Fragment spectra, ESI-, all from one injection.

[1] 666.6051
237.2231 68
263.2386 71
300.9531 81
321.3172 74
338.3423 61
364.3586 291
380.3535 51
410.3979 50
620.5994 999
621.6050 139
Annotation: The ion is C41H80NO5-. Class: Sphingolipids. (p = 1.00). RT = 9.5 min Collision energy 28.
Annotated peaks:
620.5994 = C40H78NO3-
380.3535 = C24H46NO2-
364.3586 = C24H46NO-
338.3423 = C22H44NO-
321.3172 = C22H41O-
263.2386 = C18H31O-
237.2231 = C16H29O-

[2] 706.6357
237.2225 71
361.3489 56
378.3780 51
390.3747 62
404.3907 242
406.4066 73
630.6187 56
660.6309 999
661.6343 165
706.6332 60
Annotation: The ion is C44H84NO5-. Class: Sphingolipids. (p = 1.00). RT = 9.5 min Collision energy 28.
Annotated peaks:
706.6332 = precursor
660.6309 = C43H82NO3-
630.6187 = C42H80NO2-
406.4066 = C27H52NO-
404.3907 = C27H50NO-
390.3747 = C26H48NO-
361.3489 = C25H45O-
237.2225 = C16H29O-

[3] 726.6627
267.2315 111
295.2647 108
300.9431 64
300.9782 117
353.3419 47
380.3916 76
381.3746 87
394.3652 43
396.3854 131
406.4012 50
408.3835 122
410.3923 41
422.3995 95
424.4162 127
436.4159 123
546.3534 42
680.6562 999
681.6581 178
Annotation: The ion is C44H88NO6-. Class: Sphingolipids. (p = 1.00). RT = 9.6 min Collision energy 28.
Annotated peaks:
680.6562 = C43H86NO4-
436.4159 = C28H54NO2-
424.4162 = C27H54NO2-
422.3995 = C27H52NO2-
408.3835 = C26H50NO2-
396.3854 = C25H50NO2-
381.3746 = C25H49O2-
380.3916 = C25H50NO-
353.3419 = C23H45O2-
295.2647 = C19H35O2-

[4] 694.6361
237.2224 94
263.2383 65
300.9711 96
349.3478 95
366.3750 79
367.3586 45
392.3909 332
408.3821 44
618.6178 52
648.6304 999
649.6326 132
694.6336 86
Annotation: The ion is C43H84NO5-. Class: Sphingolipids. (p = 1.00). RT = 9.6 min Collision energy 28.
Annotated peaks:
694.6336 = precursor
648.6304 = C42H82NO3-
618.6178 = C41H80NO2-
392.3909 = C26H50NO-
367.3586 = C24H47O2-
366.3750 = C24H48NO-
349.3478 = C24H45O-
263.2383 = C18H31O-
237.2224 = C16H29O-

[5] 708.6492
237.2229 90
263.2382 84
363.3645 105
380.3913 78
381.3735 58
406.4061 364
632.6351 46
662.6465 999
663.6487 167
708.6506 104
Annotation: The ion is C44H86NO5-. Class: Sphingolipids. (p = 1.00). RT = 9.6 min Collision energy 28.
Annotated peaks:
708.6506 = precursor
662.6465 = C43H84NO3-
632.6351 = C42H82NO2-
406.4061 = C27H52NO-
381.3735 = C25H49O2-
380.3913 = C25H50NO-
363.3645 = C25H47O-
263.2382 = C18H31O-
237.2229 = C16H29O-

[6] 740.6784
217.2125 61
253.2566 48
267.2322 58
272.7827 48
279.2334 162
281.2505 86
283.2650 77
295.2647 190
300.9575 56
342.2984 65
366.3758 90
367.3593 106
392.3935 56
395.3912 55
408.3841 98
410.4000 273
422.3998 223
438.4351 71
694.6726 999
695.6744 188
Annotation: The ion is C45H90NO6-. Class: Sphingolipids. (p = 1.00). RT = 9.7 min Collision energy 28.
Annotated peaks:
694.6726 = C44H88NO4-
422.3998 = C27H52NO2-
410.4000 = C26H52NO2-
408.3841 = C26H50NO2-
395.3912 = C26H51O2-
367.3593 = C24H47O2-
366.3758 = C24H48NO-
295.2647 = C19H35O2-
283.2650 = C18H35O2-
279.2334 = C18H31O2-
267.2322 = C17H31O2-

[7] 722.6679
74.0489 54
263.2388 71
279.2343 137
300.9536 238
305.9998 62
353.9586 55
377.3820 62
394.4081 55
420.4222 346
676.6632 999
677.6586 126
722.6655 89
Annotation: The ion is C45H88NO5-. Class: Sphingolipids. (p = 1.00). RT = 9.7 min Collision energy 28.
Annotated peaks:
722.6655 = precursor
676.6632 = C44H86NO3-
420.4222 = C28H54NO-
279.2343 = C18H31O2-
263.2388 = C18H31O-

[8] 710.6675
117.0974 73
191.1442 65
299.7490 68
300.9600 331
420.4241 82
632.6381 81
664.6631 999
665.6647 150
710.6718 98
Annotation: The ion is C44H88NO5-. (p = 1.00). RT = 9.7 min Collision energy 28.
Annotated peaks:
710.6718 = precursor
664.6631 = C43H86NO3-
632.6381 = C42H82NO2-
191.1442 = C13H19O-

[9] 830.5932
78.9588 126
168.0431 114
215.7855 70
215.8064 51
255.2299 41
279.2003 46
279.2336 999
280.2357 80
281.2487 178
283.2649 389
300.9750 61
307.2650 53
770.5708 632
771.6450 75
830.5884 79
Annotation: PC 36:2, C44H84NO8P, [M+HCOO]-; phosphatidylcholine by its class-specific fragments. RT = 10.5 min Collision energy 28.
Annotated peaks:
830.5884 = precursor
770.5708 = C43H81NO8P-
307.2650 = C20H35O2-
283.2649 = C18H35O2-
281.2487 = C18H33O2-
279.2336 = C18H31O2-
168.0431 = C4H11NO4P-
78.9588 = O3P-

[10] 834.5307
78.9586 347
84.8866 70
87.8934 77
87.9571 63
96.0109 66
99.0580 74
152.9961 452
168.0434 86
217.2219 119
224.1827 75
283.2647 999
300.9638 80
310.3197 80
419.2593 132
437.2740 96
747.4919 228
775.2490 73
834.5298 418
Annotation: The ion is C46H77NO10P-. Class: Glycerophospholipids. (p = 1.00). RT = 10.5 min Collision energy 28.
Annotated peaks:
834.5298 = precursor
283.2647 = C18H35O2-
168.0434 = C4H11NO4P-
152.9961 = C3H6O5P-
78.9586 = O3P-

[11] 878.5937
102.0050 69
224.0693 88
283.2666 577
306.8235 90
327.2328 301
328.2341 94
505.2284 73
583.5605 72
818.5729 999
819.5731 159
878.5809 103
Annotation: Lipid: PC 18:0_22:6 (C48H84NO8P, [M+HCOO]-). RT = 10.5 min Collision energy 28.
Annotated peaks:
818.5729 = C47H81NO8P-
327.2328 = C22H31O2-
224.0693 = C7H15NO5P-

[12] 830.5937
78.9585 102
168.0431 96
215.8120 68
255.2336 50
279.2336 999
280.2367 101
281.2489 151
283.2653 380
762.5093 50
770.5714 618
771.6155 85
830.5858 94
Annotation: Lipid: PC 36:2 (C44H84NO8P, [M+HCOO]-). RT = 11.2 min Collision energy 28.
Annotated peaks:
830.5858 = precursor
770.5714 = C43H81NO8P-
283.2653 = C18H35O2-
281.2489 = C18H33O2-
279.2336 = C18H31O2-
255.2336 = C16H31O2-
168.0431 = C4H11NO4P-
78.9585 = O3P-

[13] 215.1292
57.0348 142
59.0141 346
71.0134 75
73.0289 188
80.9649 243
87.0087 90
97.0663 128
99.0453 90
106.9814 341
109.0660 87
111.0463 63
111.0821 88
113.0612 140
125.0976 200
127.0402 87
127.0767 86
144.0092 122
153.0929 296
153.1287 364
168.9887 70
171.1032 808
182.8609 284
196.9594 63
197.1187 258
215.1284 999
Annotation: The ion is C11H19O4-. (p = 1.00). RT = 11.6 min Collision energy 28.
Annotated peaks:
215.1284 = precursor
197.1187 = C11H17O3-
171.1032 = C9H15O3-
153.1287 = C10H17O-
153.0929 = C9H13O2-
127.0767 = C7H11O2-
127.0402 = C6H7O3-
125.0976 = C8H13O-
113.0612 = C6H9O2-
111.0821 = C7H11O-
111.0463 = C6H7O2-
109.0660 = C7H9O-
99.0453 = C5H7O2-
97.0663 = C6H9O-
87.0087 = C3H3O3-
73.0289 = C3H5O2-
71.0134 = C3H3O2-
59.0141 = C2H3O2-
57.0348 = C3H5O-

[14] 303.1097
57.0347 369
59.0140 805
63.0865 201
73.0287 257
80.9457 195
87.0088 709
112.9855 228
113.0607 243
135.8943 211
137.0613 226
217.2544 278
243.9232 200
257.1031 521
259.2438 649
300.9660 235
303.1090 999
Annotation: The ion is C13H19O8-. Another ion of the same compound would help confirm this. (p = 0.97). RT = 11.9 min Collision energy 28.
Annotated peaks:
303.1090 = precursor
257.1031 = C12H17O6-
137.0613 = C8H9O2-
113.0607 = C6H9O2-
87.0088 = C3H3O3-
73.0287 = C3H5O2-
59.0140 = C2H3O2-
57.0347 = C3H5O-

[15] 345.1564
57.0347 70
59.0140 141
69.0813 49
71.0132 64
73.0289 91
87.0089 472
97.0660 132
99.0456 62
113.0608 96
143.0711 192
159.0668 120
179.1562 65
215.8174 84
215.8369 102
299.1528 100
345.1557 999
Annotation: The ion is C16H25O8-. (p = 0.94). RT = 12.2 min Collision energy 28.
Annotated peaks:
345.1557 = precursor
159.0668 = C7H11O4-
143.0711 = C7H11O3-
113.0608 = C6H9O2-
99.0456 = C5H7O2-
97.0660 = C6H9O-
87.0089 = C3H3O3-
73.0289 = C3H5O2-
71.0132 = C3H3O2-
59.0140 = C2H3O2-
57.0347 = C3H5O-

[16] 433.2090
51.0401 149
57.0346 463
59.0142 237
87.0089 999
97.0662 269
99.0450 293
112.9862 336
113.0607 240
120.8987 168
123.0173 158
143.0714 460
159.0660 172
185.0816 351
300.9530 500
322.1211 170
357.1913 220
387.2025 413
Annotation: The ion is C20H33O10-. (p = 0.93). RT = 12.3 min Collision energy 28.
Annotated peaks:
387.2025 = C19H31O8-
357.1913 = C18H29O7-
185.0816 = C9H13O4-
159.0660 = C7H11O4-
143.0714 = C7H11O3-
113.0607 = C6H9O2-
99.0450 = C5H7O2-
97.0662 = C6H9O-
87.0089 = C3H3O3-
59.0142 = C2H3O2-
57.0346 = C3H5O-

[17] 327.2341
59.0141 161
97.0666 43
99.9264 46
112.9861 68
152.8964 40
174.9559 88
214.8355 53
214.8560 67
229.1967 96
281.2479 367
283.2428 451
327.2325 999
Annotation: The ion is C22H31O2-. Class: Fatty Acyls. May be an in-source fragment. (p = 0.98). RT = 13.4 min Collision energy 28.
Annotated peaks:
327.2325 = precursor
283.2428 = C21H31-
229.1967 = C17H25-
97.0666 = C6H9O-
59.0141 = C2H3O2-

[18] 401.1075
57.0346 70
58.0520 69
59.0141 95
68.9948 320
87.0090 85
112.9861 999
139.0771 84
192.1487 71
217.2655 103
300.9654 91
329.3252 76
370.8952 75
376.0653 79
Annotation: The ion is C15H20F3O9-. Another ion of the same compound would help confirm this. (p = 0.92). RT = 14.4 min Collision energy 28.
Annotated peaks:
112.9861 = C2F3O2-
87.0090 = C3H3O3-
59.0141 = C2H3O2-
57.0346 = C3H5O-

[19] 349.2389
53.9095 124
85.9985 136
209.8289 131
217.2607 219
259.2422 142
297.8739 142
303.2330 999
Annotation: The ion is C21H33O4-. (p = 0.99). RT = 14.8 min Collision energy 28.
Annotated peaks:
303.2330 = C20H31O2-

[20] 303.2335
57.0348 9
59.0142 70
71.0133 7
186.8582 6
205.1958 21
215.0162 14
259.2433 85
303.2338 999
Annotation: The ion is C20H31O2-. Class: Fatty Acyls. (p = 1.00). RT = 14.9 min Collision energy 28.
Annotated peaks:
303.2338 = precursor
259.2433 = C19H31-
205.1958 = C15H25-
71.0133 = C3H3O2-
59.0142 = C2H3O2-
57.0348 = C3H5O-

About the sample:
Source: Mus musculus
MS platform: Thermo Q Exactive HF hybrid Orbitrap
Medium: standard chow diet
Material: liver
Title: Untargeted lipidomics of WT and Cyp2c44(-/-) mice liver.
